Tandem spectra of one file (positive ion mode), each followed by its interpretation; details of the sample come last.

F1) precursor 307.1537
105.0699 Th, 485 (C8H9+) / 129.0698 Th, 496 (C10H9+) / 131.0855 Th, 1006 (C10H11+) / 141.0699 Th, 965 (C11H9+) / 143.0858 Th, 557 (C11H11+) / 145.0650 Th, 586 (C10H9O+) / 145.1012 Th, 1476 (C11H13+) / 147.0806 Th, 643 (C10H11O+) / 155.0856 Th, 1337 (C12H11+) / 159.0806 Th, 2434 (C11H11O+) / 159.1168 Th, 532 (C12H15+) / 169.1013 Th, 3740 (C13H13+) / 171.0805 Th, 1006 (C12H11O+) / 173.0962 Th, 6797 (C12H13O+) / 179.0852 Th, 590 (C14H11+) / 183.0806 Th, 1571 / 187.0761 Th, 575 (C12H11O2+) / 187.1119 Th, 3555 (C13H15O+) / 189.0911 Th, 1428 (C12H13O2+) / 191.1068 Th, 446 (C12H15O2+) / 197.0961 Th, 2961 (C14H13O+) / 199.0754 Th, 508 / 201.0910 Th, 6255 (C13H13O2+) / 205.1221 Th, 851 (C13H17O2+) / 215.1069 Th, 10000 (C14H15O2+ loss of C3H8O3) / 225.0912 Th, 1699 (C15H13O2+ loss of C2H10O3) / 229.1229 Th, 911 (C15H17O2+ loss of C2H6O3) / 233.1173 Th, 2952 (C14H17O3+ loss of C3H6O2) / 243.1017 Th, 6953 (C15H15O3+ loss of C2H8O2) / 247.1329 Th, 4673 (C15H19O3+ loss of C2H4O2) / 257.1175 Th, 875 (C16H17O3+ loss of CH6O2) / 265.1434 Th, 869 (C15H21O4+ loss of C2H2O) / 275.1277 Th, 6499 (C16H19O4+ loss of CH4O) / 289.1435 Th, 583 (C17H21O4+ loss of H2O) / 289.1795 Th, 437 / 307.1538 Th, 3403 (C17H23O5+ precursor)
Call: Composition C17H23O5+; not identified further. It comes off at 8.3 min.

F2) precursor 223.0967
79.0544 Th, 698 (C6H7+) / 91.0542 Th, 695 (C7H7+) / 93.0699 Th, 1643 (C7H9+) / 105.0700 Th, 1144 (C8H9+) / 107.0492 Th, 603 (C7H7O+) / 107.0856 Th, 2559 (C8H11+) / 109.0647 Th, 324 / 117.0699 Th, 2791 (C9H9+) / 119.0856 Th, 1678 (C9H11+) / 121.0648 Th, 6914 (C8H9O+) / 121.1012 Th, 768 (C9H13+) / 123.0802 Th, 361 / 125.0962 Th, 358 / 131.0492 Th, 602 (C9H7O+ loss of C3H8O3) / 131.0854 Th, 442 (C10H11+ loss of C2H4O4) / 135.0804 Th, 10000 (C9H11O+ loss of C3H4O3) / 135.1164 Th, 514 (C10H15+ loss of C2O4) / 139.0751 Th, 566 (C8H11O2+ loss of C4H4O2) / 145.0649 Th, 4126 (C10H9O+ loss of C2H6O3) / 145.1012 Th, 970 (C11H13+ loss of CH2O4) / 147.0440 Th, 1053 (C9H7O2+ loss of C3H8O2) / 147.0802 Th, 449 (C10H11O+ loss of C2H4O3) / 149.0598 Th, 4363 (C9H9O2+ loss of C3H6O2) / 149.0963 Th, 836 (C10H13O+ loss of C2H2O3) / 159.1171 Th, 350 / 163.0754 Th, 9087 (C10H11O2+ loss of C2H4O2) / 163.1118 Th, 1892 / 165.0908 Th, 324 / 173.0599 Th, 1210 (C11H9O2+ loss of CH6O2) / 177.0910 Th, 2045 (C11H13O2+ loss of CH2O2) / 181.0858 Th, 403 (C10H13O3+ loss of C2H2O) / 191.0703 Th, 3022 (C11H11O3+ loss of CH4O) / 191.1066 Th, 1290 / 195.1016 Th, 3809 (C11H15O3+ loss of CO) / 205.1225 Th, 632 / 223.0963 Th, 3298 (C12H15O4+ precursor)
Call: Composition C12H15O4+; not identified further. It comes off at 8.3 min.

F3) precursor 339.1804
105.0699 Th, 440 (C8H9+) / 117.0699 Th, 517 (C9H9+) / 131.0856 Th, 761 (C10H11+) / 145.0651 Th, 442 (C10H9O+) / 145.1013 Th, 1108 (C11H13+) / 155.0855 Th, 1234 (C12H11+) / 159.0806 Th, 1587 (C11H11O+) / 159.1170 Th, 551 (C12H15+) / 169.1012 Th, 1024 (C13H13+) / 171.0804 Th, 555 (C12H11O+) / 173.0962 Th, 7583 (C12H13O+) / 177.0915 Th, 467 (C11H13O2+) / 183.0805 Th, 1675 (C13H11O+) / 187.1118 Th, 3296 (C13H15O+) / 189.0912 Th, 847 (C12H13O2+) / 191.1068 Th, 505 (C12H15O2+) / 197.0962 Th, 2852 / 199.0757 Th, 453 / 201.0910 Th, 5708 / 205.1224 Th, 1388 (C13H17O2+) / 215.1069 Th, 8252 / 219.1380 Th, 513 (C14H19O2+) / 225.0912 Th, 2430 (C15H13O2+) / 229.1224 Th, 1448 (C15H17O2+) / 233.1173 Th, 4092 (C14H17O3+) / 243.1017 Th, 6245 (C15H15O3+ loss of C3H12O3) / 247.1328 Th, 7017 (C15H19O3+ loss of C3H8O3) / 257.1174 Th, 1400 (C16H17O3+ loss of C2H10O3) / 261.1478 Th, 646 (C16H21O3+ loss of C2H6O3) / 265.1433 Th, 2783 (C15H21O4+ loss of C3H6O2) / 275.1277 Th, 10000 (C16H19O4+ loss of C2H8O2) / 279.1590 Th, 1423 (C16H23O4+ loss of C2H4O2) / 289.1431 Th, 1338 (C17H21O4+ loss of CH6O2) / 307.1535 Th, 6562 (C17H23O5+ loss of CH4O) / 321.1700 Th, 648 (C18H25O5+ loss of H2O) / 339.1810 Th, 473 (C18H27O6+ precursor)
Call: Likely formula C18H26O6 ([M+H]+, ion C18H27O6+). It comes off at 8.3 min.

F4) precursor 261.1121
105.0699 Th, 556 (C8H9+) / 111.0441 Th, 659 (C6H7O2+) / 131.0855 Th, 844 (C10H11+) / 133.0646 Th, 438 (C9H9O+) / 141.0698 Th, 602 (C11H9+) / 143.0854 Th, 804 (C11H11+) / 145.0650 Th, 551 (C10H9O+) / 145.1013 Th, 1519 (C11H13+) / 149.0599 Th, 584 (C9H9O2+) / 155.0856 Th, 1212 (C12H11+) / 159.0806 Th, 1897 (C11H11O+) / 159.1170 Th, 629 (C12H15+) / 169.1013 Th, 1134 (C13H13+ loss of C2H4O4) / 171.0805 Th, 739 (C12H11O+ loss of C3H6O3) / 173.0963 Th, 4702 (C12H13O+ loss of C3H4O3) / 177.0912 Th, 820 (C11H13O2+ loss of C4H4O2) / 183.0805 Th, 1025 (C13H11O+ loss of C2H6O3) / 187.0755 Th, 439 (C12H11O2+ loss of C3H6O2) / 187.1117 Th, 2534 (C13H15O+ loss of C2H2O3) / 189.0911 Th, 1514 (C12H13O2+ loss of C3H4O2) / 191.1068 Th, 572 (C12H15O2+ loss of C3H2O2) / 197.0960 Th, 1321 (C14H13O+ loss of CH2O2 + H2O) / 197.1325 Th, 623 / 201.0910 Th, 3450 (C13H13O2+ loss of C2H4O2) / 201.1271 Th, 671 / 205.1225 Th, 890 (C13H17O2+ loss of C2O2) / 207.1014 Th, 725 (C12H15O3+ loss of C3H2O) / 215.1071 Th, 5142 (C14H15O2+ loss of CH2O2) / 215.1423 Th, 1895 / 217.0864 Th, 771 (C13H13O3+ loss of C2H4O) / 219.1018 Th, 2759 (C13H15O3+ loss of C2H2O) / 225.0918 Th, 686 (C15H13O2+ loss of 2 H2O) / 233.1173 Th, 8301 (C14H17O3+ loss of CO) / 243.1015 Th, 2803 (C15H15O3+ loss of H2O) / 243.1382 Th, 1007 / 261.1122 Th, 10000 (C15H17O4+ precursor)
Call: Composition C15H17O4+; not identified further. It comes off at 8.3 min.

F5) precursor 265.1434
95.0491 Th, 808 (C6H7O+) / 105.0697 Th, 836 (C8H9+) / 107.0856 Th, 1010 (C8H11+) / 117.0700 Th, 1044 (C9H9+) / 119.0856 Th, 782 (C9H11+) / 125.0962 Th, 1133 (C8H13O+) / 131.0856 Th, 2610 (C10H11+) / 135.0804 Th, 590 (C9H11O+) / 143.0856 Th, 931 (C11H11+) / 145.0649 Th, 944 (C10H9O+) / 145.1012 Th, 3352 (C11H13+) / 147.0807 Th, 750 (C10H11O+) / 149.0962 Th, 960 (C10H13O+) / 155.0856 Th, 1058 (C12H11+) / 159.0807 Th, 1716 (C11H11O+) / 159.1170 Th, 1769 (C12H15+) / 161.0963 Th, 1057 (C11H13O+) / 163.0755 Th, 807 (C10H11O2+) / 163.1117 Th, 710 (C11H15O+) / 169.1012 Th, 1016 (C13H13+ loss of C2H8O4) / 171.0808 Th, 575 (C12H11O+ loss of C3H10O3) / 173.0962 Th, 5381 (C12H13O+ loss of C3H8O3) / 177.0911 Th, 909 (C11H13O2+ loss of C4H8O2) / 187.1118 Th, 4827 (C13H15O+ loss of C2H6O3) / 189.0910 Th, 1987 (C12H13O2+ loss of C3H8O2) / 191.1066 Th, 3479 (C12H15O2+ loss of C3H6O2) / 197.0961 Th, 728 (C14H13O+ loss of CH8O3) / 201.0910 Th, 1522 (C13H13O2+ loss of C2H8O2) / 205.0861 Th, 3293 (C12H13O3+ loss of C3H8O) / 205.1224 Th, 3445 (C13H17O2+ loss of C2H4O2) / 215.1070 Th, 2969 (C14H15O2+ loss of CH6O2) / 219.1383 Th, 902 (C14H19O2+ loss of CH2O2) / 221.1172 Th, 875 (C13H17O3+ loss of C2H4O) / 233.1172 Th, 5469 (C14H17O3+ loss of CH4O) / 247.1328 Th, 4172 (C15H19O3+ loss of H2O) / 265.1433 Th, 10000 (C15H21O4+ precursor)
Call: Composition C15H21O4+; not identified further. May be an in-source fragment. May be an in-source fragment of F3. It comes off at 8.3 min.

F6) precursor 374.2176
147.0804 Th, 346 / 155.0854 Th, 286 / 159.0804 Th, 269 / 169.1012 Th, 260 / 173.0961 Th, 1317 (C12H13O+) / 175.0755 Th, 347 / 179.1066 Th, 347 / 183.0804 Th, 703 (C13H11O+) / 187.1117 Th, 719 (C13H15O+) / 189.0909 Th, 224 / 191.1066 Th, 369 / 197.0961 Th, 847 (C14H13O+) / 201.0909 Th, 1758 (C13H13O2+) / 205.1224 Th, 280 / 207.1015 Th, 577 / 215.1068 Th, 2964 / 219.1019 Th, 436 / 225.0915 Th, 1108 / 233.1172 Th, 1389 / 239.1280 Th, 371 / 243.1015 Th, 4480 (C15H15O3+) / 247.1328 Th, 2393 (C15H19O3+) / 249.1122 Th, 307 / 251.1276 Th, 750 / 257.1172 Th, 527 (C16H17O3+) / 261.1120 Th, 1921 (C15H17O4+) / 265.1431 Th, 464 (C15H21O4+) / 275.1275 Th, 10000 (C16H19O4+ loss of C2H13NO3) / 279.1585 Th, 351 / 289.1434 Th, 224 / 293.1379 Th, 5112 (C16H21O5+ loss of C2H11NO2) / 307.1535 Th, 3030 (C17H23O5+ loss of CH9NO2) / 325.1643 Th, 2096 (C17H25O6+ loss of CH7NO) / 339.1804 Th, 225 / 357.1904 Th, 210
Call: Likely formula C18H28O7 ([M+NH4]+, ion C18H32NO7+). It comes off at 8.3 min.

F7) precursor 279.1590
83.0857 Th, 1299 (C6H11+) / 93.0699 Th, 1315 (C7H9+) / 105.0699 Th, 1365 (C8H9+) / 107.0856 Th, 2537 (C8H11+) / 119.0856 Th, 1456 (C9H11+) / 121.1011 Th, 3186 (C9H13+) / 123.1168 Th, 2598 (C9H15+) / 131.0856 Th, 3552 (C10H11+) / 133.1012 Th, 1274 (C10H13+) / 135.1167 Th, 1704 (C10H15+) / 145.1012 Th, 6123 (C11H13+) / 147.1168 Th, 1403 (C11H15+) / 149.0963 Th, 1230 (C10H13O+) / 149.1326 Th, 6543 (C11H17+) / 151.0756 Th, 1238 (C9H11O2+) / 155.0856 Th, 1622 / 159.0805 Th, 2294 (C11H11O+) / 159.1169 Th, 3828 (C12H15+) / 169.1013 Th, 1340 (C13H13+) / 173.0962 Th, 6167 (C12H13O+) / 173.1324 Th, 2834 (C13H17+) / 177.0911 Th, 2302 (C11H13O2+) / 187.1118 Th, 10000 (C13H15O+ loss of C3H8O3) / 191.1066 Th, 1598 (C12H15O2+ loss of C4H8O2) / 201.1274 Th, 1201 (C14H17O+ loss of C2H6O3) / 201.1637 Th, 1903 (C15H21+ loss of CH2O4) / 205.1225 Th, 3899 (C13H17O2+ loss of C3H6O2) / 207.1379 Th, 1747 (C13H19O2+ loss of C3H4O2) / 215.1069 Th, 6318 (C14H15O2+ loss of C2H8O2) / 219.0571 Th, 2568 / 219.1380 Th, 3608 (C14H19O2+ loss of C2H4O2) / 247.1329 Th, 4023 (C15H19O3+ loss of CH4O) / 247.1694 Th, 2507 / 261.1486 Th, 1625 (C16H21O3+ loss of H2O) / 261.1849 Th, 1355 / 279.1593 Th, 2668 (C16H23O4+ precursor)
Call: Composition C16H23O4+; not identified further. It comes off at 8.4 min.

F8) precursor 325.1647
117.0699 Th, 571 (C9H9+) / 131.0856 Th, 1254 (C10H11+) / 145.1012 Th, 2013 (C11H13+) / 147.0805 Th, 759 (C10H11O+) / 155.0855 Th, 1998 (C12H11+) / 159.0806 Th, 1682 (C11H11O+) / 159.1169 Th, 842 (C12H15+) / 169.1013 Th, 2023 (C13H13+) / 171.0806 Th, 819 (C12H11O+) / 173.0963 Th, 6230 (C12H13O+) / 177.0913 Th, 688 (C11H13O2+) / 183.0805 Th, 2476 / 187.1118 Th, 4377 (C13H15O+) / 189.0910 Th, 1364 (C12H13O2+) / 191.1066 Th, 762 (C12H15O2+) / 197.0962 Th, 3936 (C14H13O+) / 201.0910 Th, 6509 / 205.1227 Th, 1591 (C13H17O2+) / 215.1069 Th, 10000 (C14H15O2+) / 219.1021 Th, 1639 (C13H15O3+) / 219.1376 Th, 1139 (C14H19O2+) / 225.0914 Th, 2786 (C15H13O2+) / 229.1227 Th, 1038 (C15H17O2+ loss of C2H8O4) / 233.1172 Th, 4177 (C14H17O3+ loss of C3H8O3) / 243.1017 Th, 9868 (C15H15O3+ loss of C2H10O3) / 247.1329 Th, 6382 (C15H19O3+ loss of C2H6O3) / 251.1277 Th, 1271 (C14H19O4+ loss of C3H6O2) / 257.1171 Th, 1103 (C16H17O3+ loss of CH8O3) / 261.1120 Th, 3713 (C15H17O4+ loss of C2H8O2) / 265.1429 Th, 1162 (C15H21O4+ loss of C2H4O2) / 275.1277 Th, 8857 (C16H19O4+ loss of CH6O2) / 279.1586 Th, 586 (C16H23O4+ loss of CH2O2) / 289.1429 Th, 730 (C17H21O4+ loss of 2 H2O) / 293.1386 Th, 2206 (C16H21O5+ loss of CH4O) / 307.1095 Th, 656 / 307.1535 Th, 1552 (C17H23O5+ loss of H2O)
Call: Composition C17H25O6+; not identified further. It comes off at 8.4 min.

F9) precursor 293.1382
107.0854 Th, 1831 (C8H11+) / 121.1012 Th, 2140 (C9H13+) / 131.0854 Th, 2307 (C10H11+) / 137.0964 Th, 1840 (C9H13O+) / 145.0649 Th, 1693 (C10H9O+) / 145.1013 Th, 3652 (C11H13+) / 149.0962 Th, 1879 (C10H13O+) / 155.0857 Th, 2344 (C12H11+) / 159.0807 Th, 3499 (C11H11O+) / 159.1169 Th, 2389 (C12H15+) / 165.0911 Th, 10000 (C10H13O2+) / 169.1015 Th, 2595 (C13H13+) / 173.0962 Th, 7622 (C12H13O+) / 183.0806 Th, 2372 (C13H11O+) / 187.0759 Th, 2123 (C12H11O2+) / 187.1118 Th, 4141 (C13H15O+) / 189.0907 Th, 2023 (C12H13O2+) / 191.1066 Th, 1841 (C12H15O2+) / 197.0960 Th, 2676 (C14H13O+ loss of C2H8O4) / 201.0911 Th, 7393 (C13H13O2+ loss of C3H8O3) / 201.1277 Th, 2311 (C14H17O+ loss of C2H4O4) / 205.1225 Th, 2169 (C13H17O2+ loss of C3H4O3) / 215.1070 Th, 6880 (C14H15O2+ loss of C2H6O3) / 219.1020 Th, 4253 (C13H15O3+ loss of C3H6O2) / 219.1376 Th, 1979 (C14H19O2+ loss of C2H2O3) / 229.1221 Th, 1940 (C15H17O2+ loss of CH2O2 + H2O) / 233.1173 Th, 6094 (C14H17O3+ loss of C2H4O2) / 233.1530 Th, 1729 / 243.1015 Th, 3586 (C15H15O3+ loss of CH6O2) / 247.1329 Th, 3545 (C15H19O3+ loss of CH2O2) / 251.1281 Th, 1725 (C14H19O4+ loss of C2H2O) / 261.1123 Th, 4438 (C15H17O4+ loss of CH4O) / 261.1483 Th, 2905 / 275.1279 Th, 5864 (C16H19O4+ loss of H2O) / 275.1638 Th, 2800 / 293.1381 Th, 4207 (C16H21O5+ precursor)
Call: Composition C16H21O5+; not identified further. It comes off at 8.4 min.

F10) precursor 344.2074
131.0855 Th, 212 / 133.1009 Th, 226 / 135.0807 Th, 264 / 143.0856 Th, 225 / 147.1168 Th, 266 / 157.1013 Th, 1329 (C12H13+) / 159.1166 Th, 234 / 161.0963 Th, 372 / 171.1168 Th, 642 (C13H15+) / 175.1118 Th, 1892 (C12H15O+) / 181.1010 Th, 282 / 185.0962 Th, 1318 (C13H13O+) / 189.1273 Th, 703 (C13H17O+) / 193.1222 Th, 556 (C12H17O2+) / 199.1117 Th, 2605 (C14H15O+) / 203.1066 Th, 9780 / 207.1380 Th, 1371 (C13H19O2+) / 217.1225 Th, 4412 (C14H17O2+) / 221.1181 Th, 282 / 221.1534 Th, 596 (C14H21O2+) / 227.1068 Th, 2375 (C15H15O2+) / 231.1381 Th, 892 (C15H19O2+) / 235.1329 Th, 10000 (C14H19O3+) / 245.1171 Th, 3960 (C15H17O3+ loss of C2H13NO3) / 249.1484 Th, 5840 (C15H21O3+ loss of C2H9NO3) / 253.1433 Th, 806 (C14H21O4+ loss of C3H9NO2) / 259.1326 Th, 1637 (C16H19O3+ loss of CH11NO3) / 263.1278 Th, 637 (C15H19O4+ loss of C2H11NO2) / 267.1589 Th, 8931 (C15H23O4+ loss of C2H7NO2) / 277.1432 Th, 4900 (C16H21O4+ loss of CH9NO2) / 281.1742 Th, 1893 (C16H25O4+ loss of CH5NO2) / 291.1591 Th, 894 (C17H23O4+ loss of 2 H2O + NH3) / 295.1534 Th, 1368 (C16H23O5+ loss of CH7NO) / 309.1693 Th, 4399 (C17H25O5+ loss of H2O + NH3) / 313.1641 Th, 1669 (C16H25O6+ loss of CH5N) / 327.1799 Th, 2600 (C17H27O6+ loss of NH3)
Call: Likely formula C17H26O6 ([M+NH4]+, ion C17H30NO6+). It comes off at 8.4 min.

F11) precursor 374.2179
147.0804 Th, 889 (C10H11O+) / 155.0855 Th, 396 / 159.0805 Th, 435 (C11H11O+) / 169.1012 Th, 313 / 171.0804 Th, 447 (C12H11O+) / 173.0961 Th, 2103 (C12H13O+) / 175.0753 Th, 810 (C11H11O2+) / 179.1066 Th, 1026 (C11H15O2+) / 183.0804 Th, 974 (C13H11O+) / 187.1117 Th, 1333 (C13H15O+) / 191.1065 Th, 414 (C12H15O2+) / 197.0961 Th, 1365 (C14H13O+) / 201.0909 Th, 2563 (C13H13O2+) / 205.1224 Th, 482 (C13H17O2+) / 207.1015 Th, 1427 / 215.1068 Th, 4778 / 219.1017 Th, 556 / 225.0913 Th, 1930 / 229.1225 Th, 396 / 233.1172 Th, 1562 / 239.1278 Th, 1542 (C13H19O4+) / 243.1015 Th, 7432 (C15H15O3+) / 247.1327 Th, 3386 (C15H19O3+) / 251.1276 Th, 375 / 257.1170 Th, 761 (C16H17O3+) / 261.1120 Th, 1475 (C15H17O4+) / 265.1429 Th, 307 / 275.1275 Th, 10000 (C16H19O4+ loss of C2H13NO3) / 279.1585 Th, 302 / 283.1535 Th, 384 / 289.1432 Th, 330 / 293.1379 Th, 1229 (C16H21O5+ loss of C2H11NO2) / 307.1535 Th, 6338 (C17H23O5+ loss of CH9NO2) / 325.1643 Th, 1138 (C17H25O6+ loss of CH7NO) / 343.1753 Th, 557 (C17H27O7+ loss of CH5N) / 357.1909 Th, 426 (C18H29O7+ loss of NH3)
Call: Likely formula C18H28O7 ([M+NH4]+, ion C18H32NO7+). It comes off at 8.4 min.

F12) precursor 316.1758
84.9599 Th, 225 / 91.0540 Th, 227 / 105.0698 Th, 880 (C8H9+) / 119.0856 Th, 905 (C9H11+) / 129.0697 Th, 648 (C10H9+) / 133.0648 Th, 1271 (C9H9O+) / 137.0597 Th, 305 / 138.0630 Th, 229 / 147.0804 Th, 3247 (C10H11O+) / 161.0598 Th, 300 / 165.0911 Th, 1796 (C10H13O2+) / 175.0754 Th, 4915 / 179.1067 Th, 2925 (C11H15O2+) / 185.0600 Th, 204 / 189.0910 Th, 1000 (C12H13O2+) / 193.0860 Th, 2927 / 203.0701 Th, 1545 (C12H11O3+) / 207.1017 Th, 8491 (C12H15O3+) / 217.0861 Th, 862 (C13H13O3+ loss of C2H13NO3) / 221.1171 Th, 212 / 225.1122 Th, 405 (C12H17O4+ loss of C3H9NO2) / 235.0966 Th, 10000 (C13H15O4+ loss of C2H11NO2) / 239.1279 Th, 2209 (C13H19O4+ loss of C2H7NO2) / 249.1122 Th, 608 (C14H17O4+ loss of CH9NO2) / 253.1069 Th, 3020 (C13H17O5+ loss of C2H9NO) / 267.1227 Th, 5020 (C14H19O5+ loss of CH7NO) / 285.1326 Th, 671 (C14H21O6+ loss of CH5N) / 299.1493 Th, 542 (C15H23O6+ loss of NH3)
Call: Likely formula C15H22O6 ([M+NH4]+, ion C15H26NO6+). It comes off at 8.4 min.

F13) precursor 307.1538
113.0960 Th, 498 (C7H13O+) / 131.0856 Th, 633 (C10H11+) / 143.0854 Th, 557 (C11H11+) / 145.0648 Th, 1105 (C10H9O+) / 145.1012 Th, 1039 (C11H13+) / 147.0805 Th, 1334 (C10H11O+) / 155.0857 Th, 1375 (C12H11+) / 155.1064 Th, 1118 (C9H15O2+) / 159.0806 Th, 2211 (C11H11O+) / 159.1169 Th, 680 (C12H15+) / 161.0961 Th, 515 (C11H13O+) / 169.1012 Th, 1370 (C13H13+) / 171.0805 Th, 1333 (C12H11O+) / 173.0602 Th, 774 (C11H9O2+) / 173.0962 Th, 6680 (C12H13O+) / 179.0703 Th, 1460 (C10H11O3+) / 183.0805 Th, 1716 / 187.0759 Th, 1140 (C12H11O2+) / 187.1118 Th, 5571 (C13H15O+) / 189.0914 Th, 495 (C12H13O2+) / 197.0961 Th, 2878 (C14H13O+) / 199.0753 Th, 551 / 201.0910 Th, 5015 (C13H13O2+) / 205.1224 Th, 529 (C13H17O2+) / 215.0712 Th, 626 / 215.1069 Th, 10000 (C14H15O2+ loss of C3H8O3) / 225.0912 Th, 2197 (C15H13O2+ loss of C2H10O3) / 229.1227 Th, 898 (C15H17O2+ loss of C2H6O3) / 233.1171 Th, 1451 (C14H17O3+ loss of C3H6O2) / 243.1016 Th, 7026 (C15H15O3+ loss of C2H8O2) / 247.1328 Th, 4795 (C15H19O3+ loss of C2H4O2) / 257.1176 Th, 781 (C16H17O3+ loss of CH6O2) / 275.1276 Th, 5654 (C16H19O4+ loss of CH4O) / 289.1436 Th, 472 (C17H21O4+ loss of H2O) / 289.1797 Th, 559 / 307.1541 Th, 3381 (C17H23O5+ precursor)
Call: Composition C17H23O5+; not identified further. It comes off at 8.5 min.

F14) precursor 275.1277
105.0700 Th, 808 (C8H9+) / 119.0853 Th, 721 (C9H11+) / 131.0856 Th, 1096 (C10H11+) / 133.1009 Th, 578 (C10H13+) / 141.0699 Th, 627 (C11H9+) / 143.0857 Th, 868 (C11H11+) / 145.0649 Th, 1026 (C10H9O+) / 145.1012 Th, 1175 (C11H13+) / 147.0804 Th, 1351 (C10H11O+) / 147.1169 Th, 583 (C11H15+) / 155.0855 Th, 1859 (C12H11+) / 157.1012 Th, 772 (C12H13+) / 159.0805 Th, 2576 (C11H11O+) / 159.1168 Th, 915 (C12H15+) / 169.1012 Th, 1797 (C13H13+) / 171.0803 Th, 1736 (C12H11O+) / 171.1170 Th, 640 (C13H15+) / 173.0962 Th, 9565 (C12H13O+) / 179.0854 Th, 584 (C14H11+ loss of C2H8O4) / 183.0805 Th, 2642 (C13H11O+ loss of C3H8O3) / 187.0761 Th, 942 (C12H11O2+ loss of C4H8O2) / 187.1118 Th, 4993 (C13H15O+ loss of C3H4O3) / 197.0961 Th, 3450 (C14H13O+ loss of C2H6O3) / 199.0755 Th, 773 (C13H11O2+ loss of C3H8O2) / 201.0910 Th, 4656 (C13H13O2+ loss of C3H6O2) / 215.1068 Th, 10000 (C14H15O2+ loss of C2H4O2) / 215.1425 Th, 872 / 225.0912 Th, 2260 (C15H13O2+ loss of CH6O2) / 229.1226 Th, 1054 (C15H17O2+ loss of CH2O2) / 229.1584 Th, 607 / 233.1167 Th, 867 (C14H17O3+ loss of C2H2O) / 243.1017 Th, 7109 (C15H15O3+ loss of CH4O) / 247.1328 Th, 2189 (C15H19O3+ loss of CO) / 257.1168 Th, 920 (C16H17O3+ loss of H2O) / 257.1531 Th, 1011 / 275.1275 Th, 6069 (C16H19O4+ precursor)
Call: Composition C16H19O4+; not identified further. Possibly an in-source product of F11. It comes off at 8.5 min.

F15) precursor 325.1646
121.0648 Th, 573 (C8H9O+) / 131.0856 Th, 1208 (C10H11+) / 145.0648 Th, 568 (C10H9O+) / 145.1012 Th, 1389 (C11H13+) / 147.0806 Th, 628 (C10H11O+) / 155.0857 Th, 984 (C12H11+) / 159.0806 Th, 2891 (C11H11O+) / 159.1169 Th, 625 (C12H15+) / 163.0753 Th, 696 (C10H11O2+) / 169.1014 Th, 900 (C13H13+) / 171.0806 Th, 621 (C12H11O+) / 173.0962 Th, 6748 (C12H13O+) / 183.0805 Th, 1539 / 187.0757 Th, 1003 / 187.1118 Th, 2954 (C13H15O+) / 191.1065 Th, 1114 (C12H15O2+) / 197.0962 Th, 1974 (C14H13O+) / 201.0910 Th, 7988 / 205.1224 Th, 1790 (C13H17O2+) / 215.1069 Th, 5884 (C14H15O2+) / 219.1018 Th, 1597 (C13H15O3+) / 225.0912 Th, 1455 (C15H13O2+) / 229.0862 Th, 2242 (C14H13O3+ loss of C3H12O3) / 229.1210 Th, 613 / 233.1173 Th, 10000 (C14H17O3+ loss of C3H8O3) / 243.1016 Th, 4895 (C15H15O3+ loss of C2H10O3) / 247.1328 Th, 3118 (C15H19O3+ loss of C2H6O3) / 251.1268 Th, 522 / 257.1170 Th, 552 (C16H17O3+ loss of CH8O3) / 261.1121 Th, 5020 (C15H17O4+ loss of C2H8O2) / 261.1476 Th, 543 / 265.1430 Th, 1445 (C15H21O4+ loss of C2H4O2) / 275.1276 Th, 3408 (C16H19O4+ loss of CH6O2) / 279.1590 Th, 1035 (C16H23O4+ loss of CH2O2) / 293.1381 Th, 1388 (C16H21O5+ loss of CH4O) / 307.1545 Th, 886 (C17H23O5+ loss of H2O)
Call: Composition C17H25O6+; not identified further. It comes off at 8.5 min.

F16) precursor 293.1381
105.0700 Th, 1993 (C8H9+) / 109.0648 Th, 1764 (C7H9O+) / 119.0856 Th, 2532 (C9H11+) / 121.1012 Th, 2067 (C9H13+) / 131.0855 Th, 3691 (C10H11+) / 135.0805 Th, 2148 (C9H11O+) / 145.1013 Th, 4207 (C11H13+) / 155.0856 Th, 2201 (C12H11+) / 159.0806 Th, 6011 (C11H11O+) / 159.1167 Th, 2825 (C12H15+) / 165.0909 Th, 2277 (C10H13O2+) / 173.0962 Th, 7783 (C12H13O+) / 173.1325 Th, 2473 (C13H17+) / 177.0914 Th, 1938 (C11H13O2+) / 187.0752 Th, 1995 (C12H11O2+) / 187.1121 Th, 4575 (C13H15O+) / 191.1069 Th, 2340 (C12H15O2+) / 197.0958 Th, 2306 (C14H13O+ loss of C2H8O4) / 201.0910 Th, 10000 (C13H13O2+ loss of C3H8O3) / 201.1274 Th, 3281 (C14H17O+ loss of C2H4O4) / 205.1226 Th, 3445 (C13H17O2+ loss of C3H4O3) / 215.1071 Th, 6152 (C14H15O2+ loss of C2H6O3) / 215.1425 Th, 2937 (C15H19O+ loss of CH2O4) / 219.1021 Th, 2771 (C13H15O3+ loss of C3H6O2) / 229.0863 Th, 1805 (C14H13O3+ loss of C2H8O2) / 233.1173 Th, 8340 (C14H17O3+ loss of C2H4O2) / 233.1535 Th, 3010 / 243.1015 Th, 4299 (C15H15O3+ loss of CH6O2) / 243.1380 Th, 2363 / 247.1322 Th, 2278 (C15H19O3+ loss of CH2O2) / 261.1122 Th, 6982 (C15H17O4+ loss of CH4O) / 261.1476 Th, 3792 / 275.1282 Th, 2634 (C16H19O4+ loss of H2O) / 275.1640 Th, 3750 / 275.1999 Th, 1813 / 293.1383 Th, 5029 (C16H21O5+ precursor)
Call: Composition C16H21O5+; not identified further. It comes off at 8.5 min.

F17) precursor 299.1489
91.0542 Th, 479 (C7H7+) / 105.0699 Th, 1909 (C8H9+) / 117.0698 Th, 292 / 119.0856 Th, 2971 (C9H11+) / 129.0698 Th, 1499 (C10H9+) / 131.0856 Th, 654 (C10H11+) / 133.0647 Th, 1749 (C9H9O+) / 147.0804 Th, 7124 (C10H11O+) / 157.0649 Th, 287 / 161.0597 Th, 674 (C10H9O2+) / 161.0962 Th, 364 / 165.0911 Th, 2427 (C10H13O2+) / 175.0754 Th, 7485 / 179.1067 Th, 5518 (C11H15O2+) / 189.0910 Th, 1581 (C12H13O2+) / 191.1068 Th, 343 / 193.0859 Th, 1050 (C11H13O3+) / 203.0703 Th, 1465 (C12H11O3+ loss of C3H12O3) / 207.1017 Th, 10000 (C12H15O3+ loss of C3H8O3) / 217.0862 Th, 1199 (C13H13O3+ loss of C2H10O3) / 221.1163 Th, 225 / 225.1106 Th, 225 / 235.0965 Th, 5835 (C13H15O4+ loss of C2H8O2) / 239.1275 Th, 1951 (C13H19O4+ loss of C2H4O2) / 249.1120 Th, 396 / 253.1055 Th, 313 / 267.1225 Th, 1011 (C14H19O5+ loss of CH4O)
Call: Likely formula C15H22O6 ([M+H]+, ion C15H23O6+). It comes off at 8.5 min.

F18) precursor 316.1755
105.0698 Th, 1246 (C8H9+) / 119.0855 Th, 828 (C9H11+) / 129.0698 Th, 312 / 133.0647 Th, 914 (C9H9O+) / 147.0804 Th, 4053 (C10H11O+) / 161.0597 Th, 845 (C10H9O2+) / 165.0910 Th, 1970 (C10H13O2+) / 175.0753 Th, 6577 / 179.1066 Th, 7593 (C11H15O2+) / 189.0910 Th, 430 (C12H13O2+) / 193.0858 Th, 427 / 203.0702 Th, 896 (C12H11O3+) / 207.1015 Th, 10000 (C12H15O3+) / 217.0859 Th, 395 / 221.1171 Th, 210 / 235.0965 Th, 3445 (C13H15O4+ loss of C2H11NO2) / 239.1277 Th, 7979 (C13H19O4+ loss of C2H7NO2) / 253.1068 Th, 590 (C13H17O5+ loss of C2H9NO) / 267.1225 Th, 1169 (C14H19O5+ loss of CH7NO) / 299.1484 Th, 239
Call: Likely formula C15H22O6 ([M+NH4]+, ion C15H26NO6+). It comes off at 8.5 min.

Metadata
Source given for the study: environmental samples
Instrument: Q Exactive
Preparation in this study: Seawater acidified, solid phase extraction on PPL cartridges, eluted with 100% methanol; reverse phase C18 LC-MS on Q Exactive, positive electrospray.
Extract: solid phase extraction (PPL), methanol
Material: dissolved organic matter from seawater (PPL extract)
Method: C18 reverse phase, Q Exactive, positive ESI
Dataset: Lab ETNP 2017 and 2018
